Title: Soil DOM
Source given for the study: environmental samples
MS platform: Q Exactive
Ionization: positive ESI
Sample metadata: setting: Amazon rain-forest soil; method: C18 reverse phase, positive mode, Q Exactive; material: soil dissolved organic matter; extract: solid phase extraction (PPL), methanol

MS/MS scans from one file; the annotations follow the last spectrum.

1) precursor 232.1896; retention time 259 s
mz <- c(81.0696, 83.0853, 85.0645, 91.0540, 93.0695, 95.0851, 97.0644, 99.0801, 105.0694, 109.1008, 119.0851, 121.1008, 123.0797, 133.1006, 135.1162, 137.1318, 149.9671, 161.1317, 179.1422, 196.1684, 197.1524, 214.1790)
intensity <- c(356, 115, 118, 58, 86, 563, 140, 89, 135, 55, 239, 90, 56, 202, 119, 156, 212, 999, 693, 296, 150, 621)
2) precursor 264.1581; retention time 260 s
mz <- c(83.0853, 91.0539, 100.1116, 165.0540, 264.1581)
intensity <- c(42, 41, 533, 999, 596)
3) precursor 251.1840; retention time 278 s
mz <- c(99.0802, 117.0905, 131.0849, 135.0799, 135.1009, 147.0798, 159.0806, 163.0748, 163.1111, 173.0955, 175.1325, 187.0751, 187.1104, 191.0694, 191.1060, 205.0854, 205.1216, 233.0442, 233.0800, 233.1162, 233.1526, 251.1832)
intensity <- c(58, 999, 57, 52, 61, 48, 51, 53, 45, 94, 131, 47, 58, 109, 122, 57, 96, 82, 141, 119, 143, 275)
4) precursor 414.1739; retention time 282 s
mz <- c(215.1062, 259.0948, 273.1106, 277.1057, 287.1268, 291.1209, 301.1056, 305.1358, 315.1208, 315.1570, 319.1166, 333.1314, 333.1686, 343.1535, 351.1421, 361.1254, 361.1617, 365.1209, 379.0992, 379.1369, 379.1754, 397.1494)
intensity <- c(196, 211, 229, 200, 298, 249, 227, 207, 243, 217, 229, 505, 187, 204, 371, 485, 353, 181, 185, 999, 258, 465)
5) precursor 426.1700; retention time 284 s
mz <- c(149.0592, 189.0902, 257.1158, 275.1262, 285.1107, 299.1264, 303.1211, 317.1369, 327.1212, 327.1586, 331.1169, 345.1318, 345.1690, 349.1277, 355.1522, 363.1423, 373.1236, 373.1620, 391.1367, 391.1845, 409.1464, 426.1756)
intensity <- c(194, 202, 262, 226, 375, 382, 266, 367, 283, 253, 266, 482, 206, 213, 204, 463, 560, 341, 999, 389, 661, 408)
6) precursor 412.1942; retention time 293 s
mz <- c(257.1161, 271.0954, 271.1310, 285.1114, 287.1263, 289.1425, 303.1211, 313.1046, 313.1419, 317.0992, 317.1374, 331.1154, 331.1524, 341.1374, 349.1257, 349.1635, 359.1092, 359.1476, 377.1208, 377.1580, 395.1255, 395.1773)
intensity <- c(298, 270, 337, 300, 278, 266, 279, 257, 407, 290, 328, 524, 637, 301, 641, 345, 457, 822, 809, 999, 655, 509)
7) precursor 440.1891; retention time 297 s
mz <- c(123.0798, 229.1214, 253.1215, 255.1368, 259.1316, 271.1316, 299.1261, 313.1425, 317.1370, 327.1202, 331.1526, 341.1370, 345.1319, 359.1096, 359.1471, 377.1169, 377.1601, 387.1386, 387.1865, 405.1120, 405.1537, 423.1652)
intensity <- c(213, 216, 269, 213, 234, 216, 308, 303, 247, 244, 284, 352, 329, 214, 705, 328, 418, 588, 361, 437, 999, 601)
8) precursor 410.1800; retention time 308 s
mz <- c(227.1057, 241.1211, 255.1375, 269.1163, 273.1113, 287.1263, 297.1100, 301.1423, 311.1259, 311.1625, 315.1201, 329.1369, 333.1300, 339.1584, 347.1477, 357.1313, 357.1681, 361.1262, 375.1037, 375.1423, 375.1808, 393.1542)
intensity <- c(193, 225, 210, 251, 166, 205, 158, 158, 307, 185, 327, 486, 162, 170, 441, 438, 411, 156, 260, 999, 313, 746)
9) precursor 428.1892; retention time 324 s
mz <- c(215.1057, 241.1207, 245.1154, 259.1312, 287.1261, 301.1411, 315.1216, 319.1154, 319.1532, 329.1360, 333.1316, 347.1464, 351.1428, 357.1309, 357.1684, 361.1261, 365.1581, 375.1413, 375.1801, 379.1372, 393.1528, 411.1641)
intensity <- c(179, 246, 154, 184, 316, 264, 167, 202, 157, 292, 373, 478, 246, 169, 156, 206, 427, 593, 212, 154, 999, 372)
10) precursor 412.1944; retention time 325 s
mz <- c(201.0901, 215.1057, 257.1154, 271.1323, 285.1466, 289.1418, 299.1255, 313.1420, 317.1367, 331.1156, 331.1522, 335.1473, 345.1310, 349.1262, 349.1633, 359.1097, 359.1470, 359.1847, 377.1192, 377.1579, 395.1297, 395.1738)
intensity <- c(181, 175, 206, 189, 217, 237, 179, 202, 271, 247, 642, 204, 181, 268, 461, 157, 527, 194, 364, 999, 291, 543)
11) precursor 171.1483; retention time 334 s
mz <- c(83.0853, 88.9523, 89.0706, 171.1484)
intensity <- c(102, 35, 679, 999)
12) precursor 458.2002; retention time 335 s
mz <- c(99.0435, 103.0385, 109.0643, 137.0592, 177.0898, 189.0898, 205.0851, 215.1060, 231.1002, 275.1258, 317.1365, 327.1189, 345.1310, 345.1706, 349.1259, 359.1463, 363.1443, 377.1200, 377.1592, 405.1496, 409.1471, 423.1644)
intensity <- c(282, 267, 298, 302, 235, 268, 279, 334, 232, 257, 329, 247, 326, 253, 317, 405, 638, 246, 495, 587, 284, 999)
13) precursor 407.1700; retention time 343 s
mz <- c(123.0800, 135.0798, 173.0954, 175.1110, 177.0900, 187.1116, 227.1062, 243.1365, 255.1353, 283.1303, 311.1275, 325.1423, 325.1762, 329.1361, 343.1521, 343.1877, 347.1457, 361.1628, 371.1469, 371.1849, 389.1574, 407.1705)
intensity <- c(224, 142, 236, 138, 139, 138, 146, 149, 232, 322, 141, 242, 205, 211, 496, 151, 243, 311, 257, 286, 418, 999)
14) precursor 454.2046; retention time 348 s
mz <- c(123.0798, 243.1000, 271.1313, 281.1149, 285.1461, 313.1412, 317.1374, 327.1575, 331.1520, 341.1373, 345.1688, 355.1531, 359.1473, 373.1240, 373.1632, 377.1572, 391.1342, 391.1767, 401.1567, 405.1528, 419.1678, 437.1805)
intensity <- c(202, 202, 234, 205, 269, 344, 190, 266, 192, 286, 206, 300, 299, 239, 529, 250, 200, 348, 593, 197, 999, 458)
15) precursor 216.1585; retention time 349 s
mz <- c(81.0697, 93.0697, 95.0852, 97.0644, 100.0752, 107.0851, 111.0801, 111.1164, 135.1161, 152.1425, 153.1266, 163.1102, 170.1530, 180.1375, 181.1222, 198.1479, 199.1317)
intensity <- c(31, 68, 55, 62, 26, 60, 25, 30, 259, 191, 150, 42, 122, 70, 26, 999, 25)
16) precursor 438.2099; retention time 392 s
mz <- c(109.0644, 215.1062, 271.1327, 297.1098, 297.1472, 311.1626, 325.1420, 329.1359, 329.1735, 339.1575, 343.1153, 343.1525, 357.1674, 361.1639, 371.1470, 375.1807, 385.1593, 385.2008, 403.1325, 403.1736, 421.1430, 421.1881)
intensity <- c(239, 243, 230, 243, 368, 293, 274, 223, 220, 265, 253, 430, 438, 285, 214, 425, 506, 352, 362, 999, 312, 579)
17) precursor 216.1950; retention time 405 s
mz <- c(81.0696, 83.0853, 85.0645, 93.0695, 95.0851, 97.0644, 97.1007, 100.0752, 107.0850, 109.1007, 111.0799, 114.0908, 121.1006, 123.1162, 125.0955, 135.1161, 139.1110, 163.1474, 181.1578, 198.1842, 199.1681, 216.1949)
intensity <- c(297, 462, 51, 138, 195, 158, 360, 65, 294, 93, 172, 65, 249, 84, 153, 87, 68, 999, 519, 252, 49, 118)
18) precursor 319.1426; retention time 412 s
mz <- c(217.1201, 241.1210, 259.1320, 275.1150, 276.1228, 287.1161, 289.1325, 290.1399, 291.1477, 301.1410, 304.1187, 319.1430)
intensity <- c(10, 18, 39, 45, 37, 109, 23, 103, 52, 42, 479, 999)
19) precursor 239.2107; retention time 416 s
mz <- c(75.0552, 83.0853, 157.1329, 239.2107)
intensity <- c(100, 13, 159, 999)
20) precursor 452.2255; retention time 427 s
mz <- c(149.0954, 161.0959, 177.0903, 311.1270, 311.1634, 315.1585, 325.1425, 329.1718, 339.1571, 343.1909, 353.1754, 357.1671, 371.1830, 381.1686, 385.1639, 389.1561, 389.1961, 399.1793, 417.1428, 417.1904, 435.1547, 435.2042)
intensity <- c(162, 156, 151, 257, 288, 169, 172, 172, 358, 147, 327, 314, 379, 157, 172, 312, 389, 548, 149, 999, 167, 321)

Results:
1 (232.1896): The ion is C12H26NO3+.
Peak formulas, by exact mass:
81.0696 C6H9+ (C6H17NO3 lost)
83.0853 C6H11+ (C6H15NO3 lost)
85.0645 C5H9O+ (C7H17NO2 lost)
91.0540 C7H7+ (C5H19NO3 lost)
93.0695 C7H9+ (C5H17NO3 lost)
95.0851 C7H11+ (C5H15NO3 lost)
97.0644 C6H9O+ (C6H17NO2 lost)
99.0801 C6H11O+ (C6H15NO2 lost)
105.0694 C8H9+ (C4H17NO3 lost)
109.1008 C8H13+ (C4H13NO3 lost)
119.0851 C9H11+ (C3H15NO3 lost)
121.1008 C9H13+ (C3H13NO3 lost)
123.0797 C8H11O+ (C4H15NO2 lost)
133.1006 C10H13+ (C2H13NO3 lost)
135.1162 C10H15+ (C2H11NO3 lost)
137.1318 C10H17+ (C2H9NO3 lost)
161.1317 C12H17+ (H9NO3 lost)
179.1422 C12H19O+ (2 H2O + NH3 lost)
196.1684 C12H22NO+ (2 H2O lost)
197.1524 C12H21O2+ (H2O + NH3 lost)
214.1790 C12H24NO2+ (H2O lost)
2 (264.1581): The ion is C15H22NO3+.
Peak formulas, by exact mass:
83.0853 C6H11+ (C9H11NO3 lost)
91.0539 C7H7+ (C8H15NO3 lost)
100.1116 C6H14N+ (C9H8O3 lost)
165.0540 C9H9O3+ (C6H13N lost)
264.1581 C15H22NO3+ precursor
3 (251.1840): Likely formula C12H26O5 ([M+H]+, ion C12H27O5+). Class: Organooxygen compounds.
Peak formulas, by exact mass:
99.0802 C6H11O+ (C6H16O4 lost)
117.0905 C6H13O2+ (C6H14O3 lost)
131.0849 C10H11+ (C2H16O5 lost)
135.0799 C9H11O+ (C3H16O4 lost)
135.1009 C6H15O3+ (C6H12O2 lost)
163.1111 C11H15O+ (CH12O4 lost)
175.1325 C9H19O3+ (C3H8O2 lost)
251.1832 C12H27O5+ precursor
4 (414.1739): Likely formula C19H24O9 ([M+NH4]+, ion C19H28NO9+).
Peak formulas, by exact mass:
215.1062 C14H15O2+ (C5H13NO7 lost)
273.1106 C16H17O4+ (C3H11NO5 lost)
277.1057 C15H17O5+ (C4H11NO4 lost)
287.1268 C17H19O4+ (C2H9NO5 lost)
291.1209 C16H19O5+ (C3H9NO4 lost)
301.1056 C17H17O5+ (C2H11NO4 lost)
315.1208 C18H19O5+ (CH9NO4 lost)
319.1166 C17H19O6+ (C2H9NO3 lost)
333.1314 C18H21O6+ (CH7NO3 lost)
351.1421 C18H23O7+ (CH5NO2 lost)
361.1254 C19H21O7+ (2 H2O + NH3 lost)
365.1209 C18H21O8+ (CH7NO lost)
379.1369 C19H23O8+ (H2O + NH3 lost)
397.1494 C19H25O9+ (NH3 lost)
5 (426.1700): No confident match or formula.
6 (412.1942): Likely formula C20H26O8 ([M+NH4]+, ion C20H30NO8+).
Peak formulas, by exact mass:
271.1310 C17H19O3+ (C3H11NO5 lost)
285.1114 C17H17O4+ (C3H13NO4 lost)
287.1263 C17H19O4+ (C3H11NO4 lost)
289.1425 C17H21O4+ (C3H9NO4 lost)
303.1211 C17H19O5+ (C3H11NO3 lost)
313.1046 C18H17O5+ (C2H13NO3 lost)
313.1419 C19H21O4+ (CH9NO4 lost)
317.1374 C18H21O5+ (C2H9NO3 lost)
331.1154 C18H19O6+ (C2H11NO2 lost)
331.1524 C19H23O5+ (CH7NO3 lost)
341.1374 C20H21O5+ (H9NO3 lost)
349.1257 C18H21O7+ (C2H9NO lost)
349.1635 C19H25O6+ (CH5NO2 lost)
359.1476 C20H23O6+ (2 H2O + NH3 lost)
377.1580 C20H25O7+ (H2O + NH3 lost)
7 (440.1891): The ion is C21H30NO9+.
Peak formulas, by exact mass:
123.0798 C8H11O+
229.1214 C15H17O2+
255.1368 C17H19O2+ (C4H11NO7 lost)
259.1316 C16H19O3+ (C5H11NO6 lost)
271.1316 C17H19O3+ (C4H11NO6 lost)
299.1261 C18H19O4+ (C3H11NO5 lost)
313.1425 C19H21O4+ (C2H9NO5 lost)
317.1370 C18H21O5+ (C3H9NO4 lost)
327.1202 C19H19O5+ (C2H11NO4 lost)
331.1526 C19H23O5+ (C2H7NO4 lost)
341.1370 C20H21O5+ (CH9NO4 lost)
345.1319 C19H21O6+ (C2H9NO3 lost)
359.1471 C20H23O6+ (CH7NO3 lost)
387.1865 C18H29NO8+•
405.1537 C21H25O8+ (H2O + NH3 lost)
423.1652 C21H27O9+ (NH3 lost)
8 (410.1800): Likely formula C20H24O8 ([M+NH4]+, ion C20H28NO8+).
Peak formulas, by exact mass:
227.1057 C15H15O2+ (C5H13NO6 lost)
241.1211 C16H17O2+ (C4H11NO6 lost)
255.1375 C17H19O2+ (C3H9NO6 lost)
269.1163 C17H17O3+ (C3H11NO5 lost)
273.1113 C16H17O4+ (C4H11NO4 lost)
287.1263 C17H19O4+ (C3H9NO4 lost)
297.1100 C18H17O4+ (C2H11NO4 lost)
301.1423 C18H21O4+ (C2H7NO4 lost)
311.1259 C19H19O4+ (CH9NO4 lost)
329.1369 C19H21O5+ (CH7NO3 lost)
347.1477 C19H23O6+ (CH5NO2 lost)
357.1313 C20H21O6+ (2 H2O + NH3 lost)
361.1262 C19H21O7+ (CH7NO lost)
375.1423 C20H23O7+ (H2O + NH3 lost)
393.1542 C20H25O8+ (NH3 lost)
9 (428.1892): Likely formula C20H26O9 ([M+NH4]+, ion C20H30NO9+).
Peak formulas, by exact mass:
215.1057 C14H15O2+
245.1154 C15H17O3+ (C5H13NO6 lost)
259.1312 C16H19O3+ (C4H11NO6 lost)
287.1261 C17H19O4+ (C3H11NO5 lost)
301.1411 C18H21O4+ (C2H9NO5 lost)
315.1216 C18H19O5+ (C2H11NO4 lost)
319.1154 C17H19O6+ (C3H11NO3 lost)
319.1532 C18H23O5+ (C2H7NO4 lost)
329.1360 C19H21O5+ (CH9NO4 lost)
333.1316 C18H21O6+ (C2H9NO3 lost)
347.1464 C19H23O6+ (CH7NO3 lost)
351.1428 C18H23O7+ (C2H7NO2 lost)
357.1309 C20H21O6+ (H9NO3 lost)
361.1261 C19H21O7+ (CH9NO2 lost)
365.1581 C19H25O7+ (CH5NO2 lost)
375.1413 C20H23O7+ (2 H2O + NH3 lost)
379.1372 C19H23O8+ (CH7NO lost)
393.1528 C20H25O8+ (H2O + NH3 lost)
411.1641 C20H27O9+ (NH3 lost)
10 (412.1944): Likely formula C20H26O8 ([M+NH4]+, ion C20H30NO8+).
Peak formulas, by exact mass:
201.0901 C13H13O2+
215.1057 C14H15O2+ (C6H15NO6 lost)
271.1323 C17H19O3+ (C3H11NO5 lost)
285.1466 C18H21O3+ (C2H9NO5 lost)
289.1418 C17H21O4+ (C3H9NO4 lost)
299.1255 C18H19O4+ (C2H11NO4 lost)
313.1420 C19H21O4+ (CH9NO4 lost)
317.1367 C18H21O5+ (C2H9NO3 lost)
331.1156 C18H19O6+ (C2H11NO2 lost)
331.1522 C19H23O5+ (CH7NO3 lost)
335.1473 C18H23O6+ (C2H7NO2 lost)
345.1310 C19H21O6+ (CH9NO2 lost)
349.1262 C18H21O7+ (C2H9NO lost)
349.1633 C19H25O6+ (CH5NO2 lost)
359.1470 C20H23O6+ (2 H2O + NH3 lost)
377.1579 C20H25O7+ (H2O + NH3 lost)
11 (171.1483): Likely formula C9H18N2O ([M+H]+, ion C9H19N2O+).
Chance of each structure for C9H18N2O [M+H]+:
2-amino-N-cyclohexylpropanamide, CC(N)C(=O)NC1CCCCC1, p=0.08
2-(methylamino)-N-(1-methylcyclopentyl)acetamide, CNCC(=O)NC1(C)CCCC1, p=0.04
1-Cyclohexyl-3-ethylurea, CCNC(=O)NC1CCCCC1, p=0.04
other, p=0.84
Peak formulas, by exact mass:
83.0853 C6H11+ (C3H8N2O lost)
89.0706 C3H9N2O+ (C6H10 lost)
171.1484 C9H19N2O+ precursor
12 (458.2002): Likely formula C21H28O10 ([M+NH4]+, ion C21H32NO10+).
Peak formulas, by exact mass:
99.0435 C5H7O2+
103.0385 C4H7O3+
109.0643 C7H9O+
137.0592 C8H9O2+
177.0898 C11H13O2+
189.0898 C12H13O2+
205.0851 C12H13O3+
215.1060 C14H15O2+
231.1002 C14H15O3+
275.1258 C16H19O4+ (C5H13NO6 lost)
317.1365 C18H21O5+ (C3H11NO5 lost)
345.1310 C19H21O6+ (C2H11NO4 lost)
349.1259 C18H21O7+ (C3H11NO3 lost)
359.1463 C20H23O6+ (CH9NO4 lost)
377.1592 C20H25O7+ (CH7NO3 lost)
409.1471 C20H25O9+ (CH7NO lost)
423.1644 C21H27O9+ (H2O + NH3 lost)
13 (407.1700): Likely formula C21H26O8 ([M+H]+, ion C21H27O8+). Class: Prenol lipids.
Peak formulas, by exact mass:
123.0800 C8H11O+
135.0798 C9H11O+
173.0954 C12H13O+
175.1110 C12H15O+
177.0900 C11H13O2+
187.1116 C13H15O+
227.1062 C15H15O2+ (C6H12O6 lost)
243.1365 C16H19O2+ (C5H8O6 lost)
311.1275 C19H19O4+ (C2H8O4 lost)
325.1423 C20H21O4+ (CH6O4 lost)
329.1361 C19H21O5+ (C2H6O3 lost)
343.1521 C20H23O5+ (CH2O2 + H2O lost)
361.1628 C20H25O6+ (CH2O2 lost)
371.1469 C21H23O6+ (2 H2O lost)
389.1574 C21H25O7+ (H2O lost)
407.1705 C21H27O8+ precursor
14 (454.2046): Likely formula C22H28O9 ([M+NH4]+, ion C22H32NO9+).
Peak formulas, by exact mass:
123.0798 C8H11O+
243.1000 C15H15O3+
271.1313 C17H19O3+ (C5H13NO6 lost)
313.1412 C19H21O4+ (C3H11NO5 lost)
317.1374 C18H21O5+ (C4H11NO4 lost)
327.1575 C20H23O4+ (C2H9NO5 lost)
331.1520 C19H23O5+ (C3H9NO4 lost)
341.1373 C20H21O5+ (C2H11NO4 lost)
345.1688 C20H25O5+ (C2H7NO4 lost)
355.1531 C21H23O5+ (CH9NO4 lost)
359.1473 C20H23O6+ (C2H9NO3 lost)
373.1632 C21H25O6+ (CH7NO3 lost)
377.1572 C20H25O7+ (C2H7NO2 lost)
401.1567 C22H25O7+ (2 H2O + NH3 lost)
405.1528 C21H25O8+ (CH7NO lost)
419.1678 C22H27O8+ (H2O + NH3 lost)
437.1805 C22H29O9+ (NH3 lost)
15 (216.1585): Likely formula C11H21NO3 ([M+H]+, ion C11H22NO3+).
Chance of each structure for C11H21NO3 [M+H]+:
11-amino-11-oxoundecanoic acid, NC(=O)CCCCCCCCCC(=O)O (in silico), p=0.19
11-amino-2-oxoundecanoic acid, NCCCCCCCCCC(=O)C(=O)O, p=0.03
other, p=0.78
Peak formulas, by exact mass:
93.0697 C7H9+ (C4H13NO3 lost)
95.0852 C7H11+ (C4H11NO3 lost)
97.0644 C6H9O+ (C5H13NO2 lost)
107.0851 C8H11+ (C3H11NO3 lost)
135.1161 C10H15+ (CH7NO3 lost)
152.1425 C10H18N+ (CH2O2 + H2O lost)
153.1266 C10H17O+ (CH5NO2 lost)
163.1102 C11H15O+ (2 H2O + NH3 lost)
170.1530 C10H20NO+ (CH2O2 lost)
180.1375 C11H18NO+ (2 H2O lost)
198.1479 C11H20NO2+ (H2O lost)
16 (438.2099): Likely formula C22H28O8 ([M+NH4]+, ion C22H32NO8+).
Peak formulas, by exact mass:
109.0644 C7H9O+
215.1062 C14H15O2+
271.1327 C17H19O3+ (C5H13NO5 lost)
297.1472 C19H21O3+ (C3H11NO5 lost)
311.1626 C20H23O3+ (C2H9NO5 lost)
325.1420 C20H21O4+ (C2H11NO4 lost)
329.1359 C19H21O5+ (C3H11NO3 lost)
329.1735 C20H25O4+ (C2H7NO4 lost)
339.1575 C21H23O4+ (CH9NO4 lost)
343.1153 C19H19O6+ (C3H13NO2 lost)
343.1525 C20H23O5+ (C2H9NO3 lost)
357.1674 C21H25O5+ (CH7NO3 lost)
361.1639 C20H25O6+ (C2H7NO2 lost)
371.1470 C21H23O6+ (CH9NO2 lost)
403.1736 C22H27O7+ (H2O + NH3 lost)
17 (216.1950): The ion is C12H26NO2+.
Peak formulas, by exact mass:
81.0696 C6H9+ (C6H17NO2 lost)
83.0853 C6H11+ (C6H15NO2 lost)
85.0645 C5H9O+ (C7H17NO lost)
93.0695 C7H9+ (C5H17NO2 lost)
95.0851 C7H11+ (C5H15NO2 lost)
97.0644 C6H9O+ (C6H17NO lost)
97.1007 C7H13+ (C5H13NO2 lost)
100.0752 C5H10NO+ (C7H16O lost)
107.0850 C8H11+ (C4H15NO2 lost)
109.1007 C8H13+ (C4H13NO2 lost)
111.0799 C7H11O+ (C5H15NO lost)
114.0908 C6H12NO+ (C6H14O lost)
121.1006 C9H13+ (C3H13NO2 lost)
123.1162 C9H15+ (C3H11NO2 lost)
135.1161 C10H15+ (C2H11NO2 lost)
139.1110 C9H15O+ (C3H11NO lost)
163.1474 C12H19+ (2 H2O + NH3 lost)
181.1578 C12H21O+ (H2O + NH3 lost)
198.1842 C12H24NO+ (H2O lost)
199.1681 C12H23O2+ (NH3 lost)
216.1949 C12H26NO2+ precursor
18 (319.1426): The ion is C20H19N2O2+.
Peak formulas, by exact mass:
287.1161 C19H15N2O+ (CH4O lost)
289.1325 C19H17N2O+ (CH2O lost)
290.1399 C19H18N2O+•
291.1477 C19H19N2O+ (CO lost)
304.1187 C19H16N2O2+•
319.1430 C20H19N2O2+ precursor
19 (239.2107): Likely formula C14H26N2O ([M+H]+, ion C14H27N2O+).
Peak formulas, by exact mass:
75.0552 C2H7N2O+ (C12H20 lost)
83.0853 C6H11+ (C8H16N2O lost)
157.1329 C8H17N2O+ (C6H10 lost)
239.2107 C14H27N2O+ precursor
20 (452.2255): Likely formula C23H30O8 ([M+NH4]+, ion C23H34NO8+).
Peak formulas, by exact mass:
149.0954 C10H13O+
161.0959 C11H13O+
177.0903 C11H13O2+
311.1634 C20H23O3+ (C3H11NO5 lost)
315.1585 C19H23O4+ (C4H11NO4 lost)
325.1425 C20H21O4+ (C3H13NO4 lost)
339.1571 C21H23O4+ (C2H11NO4 lost)
357.1671 C21H25O5+ (C2H9NO3 lost)
371.1830 C22H27O5+ (CH7NO3 lost)
381.1686 C23H25O5+ (H9NO3 lost)
385.1639 C22H25O6+ (CH9NO2 lost)
389.1961 C22H29O6+ (CH5NO2 lost)
399.1793 C23H27O6+ (2 H2O + NH3 lost)
417.1904 C23H29O7+ (H2O + NH3 lost)
